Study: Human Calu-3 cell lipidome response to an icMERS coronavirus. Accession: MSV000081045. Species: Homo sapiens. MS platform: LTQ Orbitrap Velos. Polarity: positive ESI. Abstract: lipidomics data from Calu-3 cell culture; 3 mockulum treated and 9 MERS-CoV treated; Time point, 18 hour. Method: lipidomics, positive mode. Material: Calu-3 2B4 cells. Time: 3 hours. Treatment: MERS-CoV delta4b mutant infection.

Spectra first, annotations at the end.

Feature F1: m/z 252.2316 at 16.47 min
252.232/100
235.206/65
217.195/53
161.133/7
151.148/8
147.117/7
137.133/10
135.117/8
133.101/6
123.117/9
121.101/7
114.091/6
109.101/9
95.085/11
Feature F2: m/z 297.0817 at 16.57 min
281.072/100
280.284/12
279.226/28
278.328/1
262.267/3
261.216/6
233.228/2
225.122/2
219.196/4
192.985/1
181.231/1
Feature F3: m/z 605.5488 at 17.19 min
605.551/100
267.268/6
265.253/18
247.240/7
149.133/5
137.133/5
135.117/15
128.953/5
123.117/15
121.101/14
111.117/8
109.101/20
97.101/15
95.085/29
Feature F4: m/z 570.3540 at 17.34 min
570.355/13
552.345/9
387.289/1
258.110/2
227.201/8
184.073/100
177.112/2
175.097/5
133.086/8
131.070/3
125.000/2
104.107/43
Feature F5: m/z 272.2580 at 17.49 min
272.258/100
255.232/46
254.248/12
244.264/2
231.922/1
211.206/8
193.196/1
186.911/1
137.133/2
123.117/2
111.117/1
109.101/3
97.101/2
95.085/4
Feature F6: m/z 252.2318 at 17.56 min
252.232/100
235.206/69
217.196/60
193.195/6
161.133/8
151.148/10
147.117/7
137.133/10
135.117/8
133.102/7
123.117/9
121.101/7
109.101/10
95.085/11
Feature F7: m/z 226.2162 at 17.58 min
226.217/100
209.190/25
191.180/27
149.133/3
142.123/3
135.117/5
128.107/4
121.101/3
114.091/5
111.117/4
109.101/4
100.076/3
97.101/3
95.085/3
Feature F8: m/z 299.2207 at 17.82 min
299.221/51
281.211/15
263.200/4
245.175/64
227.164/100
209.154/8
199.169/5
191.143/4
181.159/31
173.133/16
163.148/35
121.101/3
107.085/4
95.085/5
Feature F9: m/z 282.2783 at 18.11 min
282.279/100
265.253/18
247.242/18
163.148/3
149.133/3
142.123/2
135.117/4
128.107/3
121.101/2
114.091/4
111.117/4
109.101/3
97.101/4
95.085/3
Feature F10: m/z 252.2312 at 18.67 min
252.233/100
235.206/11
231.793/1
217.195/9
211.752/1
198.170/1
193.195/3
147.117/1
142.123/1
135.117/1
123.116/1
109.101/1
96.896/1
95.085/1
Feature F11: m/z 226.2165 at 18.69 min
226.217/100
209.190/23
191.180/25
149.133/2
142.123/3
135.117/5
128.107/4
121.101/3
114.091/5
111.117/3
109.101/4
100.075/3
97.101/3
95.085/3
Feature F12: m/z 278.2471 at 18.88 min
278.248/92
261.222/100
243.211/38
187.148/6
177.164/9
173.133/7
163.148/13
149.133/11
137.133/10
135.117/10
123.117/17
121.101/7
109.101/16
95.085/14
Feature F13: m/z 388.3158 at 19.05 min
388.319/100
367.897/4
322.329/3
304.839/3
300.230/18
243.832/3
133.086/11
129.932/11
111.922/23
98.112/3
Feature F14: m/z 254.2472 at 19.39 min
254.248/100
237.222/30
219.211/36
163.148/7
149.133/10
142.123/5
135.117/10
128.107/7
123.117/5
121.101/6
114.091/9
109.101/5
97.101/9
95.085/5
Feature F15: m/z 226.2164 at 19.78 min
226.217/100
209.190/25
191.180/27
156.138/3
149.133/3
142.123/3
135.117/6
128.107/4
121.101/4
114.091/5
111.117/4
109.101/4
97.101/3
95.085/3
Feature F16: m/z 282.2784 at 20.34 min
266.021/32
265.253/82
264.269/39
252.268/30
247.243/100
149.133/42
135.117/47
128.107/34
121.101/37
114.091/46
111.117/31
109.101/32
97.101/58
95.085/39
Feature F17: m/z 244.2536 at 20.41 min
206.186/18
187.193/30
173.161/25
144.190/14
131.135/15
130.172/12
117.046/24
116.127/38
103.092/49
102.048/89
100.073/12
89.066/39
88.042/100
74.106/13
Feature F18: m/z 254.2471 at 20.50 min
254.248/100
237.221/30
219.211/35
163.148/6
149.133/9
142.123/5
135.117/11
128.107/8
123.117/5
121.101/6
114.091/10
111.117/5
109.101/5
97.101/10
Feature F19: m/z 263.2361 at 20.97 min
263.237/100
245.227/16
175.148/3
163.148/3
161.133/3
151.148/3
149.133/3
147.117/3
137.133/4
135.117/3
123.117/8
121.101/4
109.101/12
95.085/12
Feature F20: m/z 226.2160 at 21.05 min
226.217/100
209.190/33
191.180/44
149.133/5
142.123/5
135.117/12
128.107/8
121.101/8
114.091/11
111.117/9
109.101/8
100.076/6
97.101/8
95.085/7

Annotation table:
F1 (252.2316): Composition C16H30NO+; not identified further.
Peak assignments: 252.232: C16H30NO+ (precursor); 235.206: C16H27O+; 217.195: C16H25+; 151.148: C11H19+; 137.133: C10H17+; 135.117: C10H15+; 133.101: C10H13+; 123.117: C9H15+; 121.101: C9H13+; 114.091: C6H12NO+; 109.101: C8H13+; 95.085: C7H11+
F2 (297.0817): Unknown.
F3 (605.5488): Likely formula C39H74O5 ([M+H-H2O]+, ion C39H73O4+). Likely class: Glycerolipids. (p = 0.92).
Peak assignments: 605.551: C39H73O4+ (precursor); 267.268: C18H35O+; 265.253: C18H33O+; 149.133: C11H17+; 137.133: C10H17+; 135.117: C10H15+; 123.117: C9H15+; 121.101: C9H13+; 111.117: C8H15+; 109.101: C8H13+; 97.101: C7H13+; 95.085: C7H11+
F4 (570.3540): LPC 22:5, C30H52NO7P, [M+H]+; lysophosphatidylcholine by its class-specific fragments.
Peak assignments: 570.355: C30H53NO7P+ (precursor); 552.345: C30H51NO6P+; 227.201: C14H27O2+; 184.073: C5H15NO4P+; 175.097: C8H15O4+; 104.107: C5H14NO+
F5 (272.2580): Tentative: Myristoyl Ethanolamide (C16H33NO2, [M+H]+), CCCCCCCCCCCCCC(=O)NCCO, or a close isomer. Lipid shorthand: NAE 14:0. Branching and double-bond position are not determined by this spectrum.
Peak assignments: 272.258: C16H34NO2+ (precursor); 255.232: C16H31O2+; 254.248: C16H32NO+; 211.206: C14H27O+; 123.117: C9H15+; 111.117: C8H15+; 109.101: C8H13+; 97.101: C7H13+; 95.085: C7H11+
F6 (252.2318): Composition C16H30NO+; not identified further. (p = 0.98).
Peak assignments: 252.232: C16H30NO+ (precursor); 235.206: C16H27O+; 217.196: C16H25+; 193.195: C14H25+; 151.148: C11H19+; 137.133: C10H17+; 135.117: C10H15+; 133.102: C10H13+; 123.117: C9H15+; 121.101: C9H13+; 109.101: C8H13+; 95.085: C7H11+
F7 (226.2162): Composition C14H28NO+; not identified further. Likely class: Fatty Acyls.
Peak assignments: 226.217: C14H28NO+ (precursor); 209.190: C14H25O+; 191.180: C14H23+; 149.133: C11H17+; 142.123: C8H16NO+; 128.107: C7H14NO+; 121.101: C9H13+; 114.091: C6H12NO+; 111.117: C8H15+; 109.101: C8H13+; 100.076: C5H10NO+; 97.101: C7H13+; 95.085: C7H11+
F8 (299.2207): Likely formula C17H30O4 ([M+H]+, ion C17H31O4+). (p = 0.82).
Structure candidates for C17H30O4 [M+H]+, most likely first: 1,6-dioxacyclononadecane-7,19-dione, O=C1CCCCCCCCCCCC(=O)OCCCCO1 (29%); 3-methyl-1,5-dioxacyclooctadecane-6,18-dione, CC1COC(=O)CCCCCCCCCCCC(=O)OC1 (20%); none of these (51%)
Peak assignments: 299.221: C17H31O4+ (precursor); 281.211: C17H29O3+; 245.175: C13H25O4+; 227.164: C13H23O3+; 209.154: C13H21O2+; 199.169: C12H23O2+; 181.159: C12H21O+; 163.148: C12H19+; 107.085: C8H11+; 95.085: C7H11+
F9 (282.2783): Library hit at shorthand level: FA 18:1 amide | C18H35NO | [M+H]+.
Peak assignments: 282.279: C18H36NO+ (precursor); 265.253: C18H33O+; 247.242: C18H31+; 149.133: C11H17+; 142.123: C8H16NO+; 135.117: C10H15+; 128.107: C7H14NO+; 121.101: C9H13+; 114.091: C6H12NO+; 111.117: C8H15+; 109.101: C8H13+; 97.101: C7H13+; 95.085: C7H11+
F10 (252.2312): Tentative composition C16H30NO+. (p = 0.81).
Peak assignments: 252.233: C16H30NO+ (precursor); 235.206: C16H27O+; 217.195: C16H25+; 193.195: C14H25+; 142.123: C8H16NO+; 135.117: C10H15+; 123.116: C9H15+; 109.101: C8H13+; 95.085: C7H11+
F11 (226.2165): Composition C14H28NO+; not identified further.
Peak assignments: 226.217: C14H28NO+ (precursor); 209.190: C14H25O+; 191.180: C14H23+; 149.133: C11H17+; 142.123: C8H16NO+; 128.107: C7H14NO+; 121.101: C9H13+; 114.091: C6H12NO+; 111.117: C8H15+; 109.101: C8H13+; 100.075: C5H10NO+; 97.101: C7H13+; 95.085: C7H11+
F12 (278.2471): Composition C18H32NO+; not identified further.
Peak assignments: 278.248: C18H32NO+ (precursor); 261.222: C18H29O+; 243.211: C18H27+; 177.164: C13H21+; 163.148: C12H19+; 149.133: C11H17+; 137.133: C10H17+; 135.117: C10H15+; 123.117: C9H15+; 121.101: C9H13+; 109.101: C8H13+; 95.085: C7H11+
F13 (388.3158): Not annotated.
F14 (254.2472): Likely formula C16H31NO ([M+H]+, ion C16H32NO+). (p = 0.91).
Peak assignments: 254.248: C16H32NO+ (precursor); 237.222: C16H29O+; 219.211: C16H27+; 142.123: C8H16NO+; 135.117: C10H15+; 128.107: C7H14NO+; 123.117: C9H15+; 121.101: C9H13+; 114.091: C6H12NO+; 109.101: C8H13+; 97.101: C7H13+; 95.085: C7H11+
F15 (226.2164): Composition C14H28NO+; not identified further. (p = 0.92).
Peak assignments: 226.217: C14H28NO+ (precursor); 209.190: C14H25O+; 191.180: C14H23+; 156.138: C9H18NO+; 149.133: C11H17+; 142.123: C8H16NO+; 128.107: C7H14NO+; 121.101: C9H13+; 114.091: C6H12NO+; 111.117: C8H15+; 109.101: C8H13+; 97.101: C7H13+; 95.085: C7H11+
F16 (282.2784): C18H35NO, [M+H]+: FA 18:1 amide or an isomer (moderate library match).
Peak assignments: 265.253: C18H33O+; 247.243: C18H31+; 149.133: C11H17+; 135.117: C10H15+; 128.107: C7H14NO+; 121.101: C9H13+; 114.091: C6H12NO+; 111.117: C8H15+; 109.101: C8H13+; 97.101: C7H13+; 95.085: C7H11+
F17 (244.2536): No confident match or formula.
F18 (254.2471): Likely formula C16H31NO ([M+H]+, ion C16H32NO+).
Peak assignments: 254.248: C16H32NO+ (precursor); 237.221: C16H29O+; 219.211: C16H27+; 142.123: C8H16NO+; 135.117: C10H15+; 128.107: C7H14NO+; 123.117: C9H15+; 121.101: C9H13+; 114.091: C6H12NO+; 111.117: C8H15+; 109.101: C8H13+; 97.101: C7H13+
F19 (263.2361): Composition C18H31O+; not identified further.
Peak assignments: 263.237: C18H31O+ (precursor); 245.227: C18H29+; 175.148: C13H19+; 163.148: C12H19+; 161.133: C12H17+; 151.148: C11H19+; 149.133: C11H17+; 147.117: C11H15+; 137.133: C10H17+; 135.117: C10H15+; 123.117: C9H15+; 121.101: C9H13+; 109.101: C8H13+; 95.085: C7H11+
F20 (226.2160): Composition C14H28NO+; not identified further.
Peak assignments: 226.217: C14H28NO+ (precursor); 209.190: C14H25O+; 191.180: C14H23+; 149.133: C11H17+; 142.123: C8H16NO+; 128.107: C7H14NO+; 121.101: C9H13+; 114.091: C6H12NO+; 111.117: C8H15+; 109.101: C8H13+; 100.076: C5H10NO+; 97.101: C7H13+; 95.085: C7H11+
